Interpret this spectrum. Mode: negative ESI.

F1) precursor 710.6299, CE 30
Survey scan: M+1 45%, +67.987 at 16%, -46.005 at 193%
>50%: [650.609 [C41H80NO4-]]
20-50%: [408.385 [C26H50NO2-] 87.009 [C3H3O3-]]
5-20%: [257.800]
Composition C43H84NO6-; not identified further. Confidence 0.98. RT = 1119 s

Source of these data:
Sample origin: Caenorhabditis elegans
Instrument: Thermo Orbitrap ID-X Tribrid
Material: whole worms (day 1 adults)
Method: negative mode lipidomics, C18
Genotype: wild type
Medium: NGM plates with OP50, 51 mM NaCl
Time: day 1 adult
This injection: sample source: C.Elegans tissue
Data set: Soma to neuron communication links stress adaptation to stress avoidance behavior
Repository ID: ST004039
